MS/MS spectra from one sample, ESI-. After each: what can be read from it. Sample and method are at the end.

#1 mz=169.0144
57.035:9 63.024:4[C5H3- loss of C2H2O5] 65.003:16[C4HO- loss of C3H4O4] 71.014:7[C3H3O2- loss of C4H2O3] 81.035:6[C5H5O- loss of C2O4] 83.014:37[C4H3O2- loss of C3H2O3] 87.009:1 92.108:1 97.030:2 107.014:24 125.025:33[C6H5O3- loss of CO2] 126.028:1 150.971:4 151.004:100 152.007:2 169.014:68[C7H5O5- (precursor)]
Interpretation: Likely formula C7H6O5 ([M-H]-, ion C7H5O5-). Class: Benzene and substituted derivatives. Confidence 0.99. Energy setting: 27.5.
Chance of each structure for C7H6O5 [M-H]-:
- Phloroglucinol carboxylic acid, O=C(O)c1c(O)cc(O)cc1O 47%
- 7-oxabicyclo[4.2.0]octa-1(6),2,4-triene-4,5,8,8-tetrol, Oc1ccc2c(c1O)OC2(O)O 12%
- 2,3,6-trihydroxybenzoic acid, O=C(O)c1c(O)ccc(O)c1O 9%
- 1,3-benzodioxole-2,2,5-triol, Oc1ccc2c(c1)OC(O)(O)O2 3%
- not listed 29%

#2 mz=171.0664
56.025:1 58.006:100 59.014:2 59.039:1 63.018:1 71.014:2 73.030:6[C3H5O2- loss of C5H6O2] 99.082:3 101.996:9 109.066:12[C7H9O- loss of CH2O3] 127.077:17[C7H11O2- loss of CO2] 130.087:6 130.114:2 171.067:7[C8H11O4- (precursor)]
Interpretation: Likely formula C8H12O4 ([M-H]-, ion C8H11O4-). Confidence 0.98. Energy setting: 27.5.
Chance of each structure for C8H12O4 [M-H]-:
- 2-(3-methylbut-2-enyl)propanedioic acid, CC(C)=CCC(C(=O)O)C(=O)O 10%
- not listed 90%

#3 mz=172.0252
57.035:11[C3H5O- loss of C3HNO4] 71.014:2 73.030:8[C3H5O2- loss of C3HNO3] 85.030:22[C4H5O2- loss of C2HNO3] 99.009:4[C4H3O3- loss of C2H3NO2] 101.024:100[C4H5O3- loss of C2HNO2] 102.028:1 111.009:3 112.988:3 129.019:5[C5H5O4- loss of HNCO] 142.999:1 145.014:55[C5H5O5- loss of HCN]
Interpretation: Likely formula C6H7NO5 ([M-H]-, ion C6H6NO5-). Class: Carboxylic acids and derivatives. Confidence 0.96. Energy setting: 27.5.

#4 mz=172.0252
57.035:12[C3H5O- loss of C3HNO4] 59.014:1 71.014:16[C3H3O2- loss of C3H3NO3] 73.030:7[C3H5O2- loss of C3HNO3] 85.029:16[C4H5O2- loss of C2HNO3] 99.009:7[C4H3O3- loss of C2H3NO2] 101.024:100[C4H5O3- loss of C2HNO2] 111.009:6[C5H3O3- loss of CH3NO2] 112.988:16[C4HO4- loss of C2H5NO] 124.988:2 129.019:2 142.999:7[C5H3O5- loss of CH3N] 145.014:62[C5H5O5- loss of HCN]
Interpretation: Likely formula C6H7NO5 ([M-H]-, ion C6H6NO5-). Class: Carboxylic acids and derivatives. Confidence 0.96. Energy setting: 27.5.

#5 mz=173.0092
55.019:7[C3H3O- loss of C3H2O5] 57.035:5[C3H5O- loss of C3O5] 59.014:11[C2H3O2- loss of C4H2O4] 67.019:2 68.998:2 71.014:52[C3H3O2- loss of C3H2O4] 72.993:6[C2HO3- loss of C4H4O3] 73.029:9[C3H5O2- loss of C3O4] 83.014:7[C4H3O2- loss of C2H2O4] 83.050:3 85.030:100[C4H5O2- loss of C2O4] 85.066:5 87.009:9[C3H3O3- loss of C3H2O3] 93.035:11 99.009:23[C4H3O3- loss of C2H2O3] 101.024:8[C4H5O3- loss of C2O3] 102.028:5 111.009:26[C5H3O3- loss of CH2O3] 111.045:11 112.988:62[C4HO4- loss of C2H4O2] 124.988:12 129.019:15[C5H5O4- loss of CO2] 129.056:2 142.999:31[C5H3O5- loss of CH2O] 146.018:3 155.000:1 155.035:6 173.010:8[C6H5O6- (precursor)]
Interpretation: Composition C6H5O6-; not identified further. Confidence 1.00. Energy setting: 27.5.

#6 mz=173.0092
55.019:6[C3H3O- loss of C3H2O5] 57.035:2 59.014:14[C2H3O2- loss of C4H2O4] 67.019:2 68.999:2 71.014:54[C3H3O2- loss of C3H2O4] 72.993:10[C2HO3- loss of C4H4O3] 73.030:7[C3H5O2- loss of C3O4] 83.014:8[C4H3O2- loss of C2H2O4] 85.030:75[C4H5O2- loss of C2O4] 87.009:9[C3H3O3- loss of C3H2O3] 93.035:6 99.009:25[C4H3O3- loss of C2H2O3] 101.025:3 104.867:1 111.009:33[C5H3O3- loss of CH2O3] 111.045:4 112.988:100[C4HO4- loss of C2H4O2] 115.004:8[C4H3O4- loss of C2H2O2] 124.988:8 127.004:1 129.019:15[C5H5O4- loss of CO2] 142.999:30[C5H3O5- loss of CH2O] 154.998:2 155.034:2 173.010:6[C6H5O6- (precursor)]
Interpretation: Composition C6H5O6-; not identified further. Confidence 1.00. Energy setting: 27.5.

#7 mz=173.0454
57.035:2 59.014:5 67.019:14 69.035:2 71.014:7[C3H3O2- loss of C4H6O3] 81.035:2[C5H5O- loss of C2H4O4] 83.050:3[C5H7O- loss of C2H2O4] 85.030:1 93.035:83[C6H5O- loss of CH4O4] 109.030:2[C6H5O2- loss of CH2O2 + H2O] 111.046:9[C6H7O2- loss of CH2O3] 155.035:4 173.046:100[C7H9O5- (precursor)]
Interpretation: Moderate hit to shikimic acid, O=C(O)C1=CC(O)C(O)C(O)C1; C7H10O5 as [M-H]-. The formula is firmer than the structure. (Organic oxygen compounds / Organooxygen compounds). Energy setting: 27.5.

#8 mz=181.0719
55.019:3[C3H3O- loss of C3H10O5] 55.939:1 57.035:1[C3H5O- loss of C3H8O5] 58.006:2 59.014:85[C2H3O2- loss of C4H10O4] 71.014:93[C3H3O2- loss of C3H10O4] 72.993:2 73.029:30[C3H5O2- loss of C3H8O4] 83.014:8[C4H3O2- loss of C2H10O4] 85.030:15[C4H5O2- loss of C2H8O4] 87.009:3[C3H3O3- loss of C3H10O3] 89.024:61[C3H5O3- loss of C3H8O3] 91.040:2 97.030:3[C5H5O2- loss of CH8O4] 101.024:63[C4H5O3- loss of C2H8O3] 113.025:12[C5H5O3- loss of CH8O3] 115.040:6[C5H7O3- loss of CH6O3] 119.035:9[C4H7O4- loss of C2H6O2] 131.035:2[C5H7O4- loss of CH6O2] 163.062:7[C6H11O5- loss of H2O] 181.072:100[C6H13O6- (precursor)]
Interpretation: [M-H]- of C6H14O6. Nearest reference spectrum Mannitol, OCC(O)C(O)C(O)C(O)CO; the fit is partial, so an isomer is as likely. A positional isomer or stereoisomer could give the same spectrum. (Organic oxygen compounds > Organooxygen compounds). Energy setting: 27.5.

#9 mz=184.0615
57.035:1 59.014:1 69.035:5[C4H5O- loss of C4H5NO3] 78.959:14 83.050:1 84.022:4 95.050:4[C6H7O- loss of C2H3NO3] 96.970:13 97.029:5[C5H5O2- loss of C3H5NO2] 97.066:2 97.884:1 104.107:1 111.045:2 112.041:1 112.076:2 113.061:2 122.061:7[C7H8NO- loss of CH2O3] 123.033:2 123.045:1 138.056:100[C7H8NO2- loss of CH2O2] 139.060:4 171.054:2 184.062:4[C8H10NO4- (precursor)]
Interpretation: Composition C8H10NO4-; not identified further. Confidence 1.00. Energy setting: 27.5.

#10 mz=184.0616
59.014:52[C2H3O2- loss of C6H7NO2] 69.035:3 70.030:2 71.014:10[C3H3O2- loss of C5H7NO2] 78.959:6 84.046:12[C4H6NO- loss of C4H4O3] 92.102:2 94.030:6[C5H4NO- loss of C3H6O3] 96.970:6 97.017:7 112.041:100[C5H6NO2- loss of C3H4O2] 113.025:1 113.044:2 122.061:8[C7H8NO- loss of CH2O3] 124.040:66[C6H6NO2- loss of C2H4O2] 140.072:30[C7H10NO2- loss of CO2] 166.051:2 184.062:70[C8H10NO4- (precursor)]
Interpretation: Composition C8H10NO4-; not identified further. Confidence 1.00. Energy setting: 27.5.

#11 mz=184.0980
59.014:100[C2H3O2- loss of C7H11NO] 89.011:1 92.102:1
Interpretation: Likely formula C9H15NO3 ([M-H]-, ion C9H14NO3-). Confidence 0.91. Energy setting: 27.5.

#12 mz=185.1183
139.113:24[C9H15O- loss of CH2O2] 141.093:5[C8H13O2- loss of C2H4O] 182.191:4 185.119:100[C10H17O3- (precursor)]
Interpretation: Composition C10H17O3-; not identified further. Confidence 1.00. Energy setting: 27.5.

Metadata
Organism listed for the study: Prunus persica
Acquired on: Q Exactive
Project: Reference metabolome of Prunus persica, several tissues, redundant spectra removed
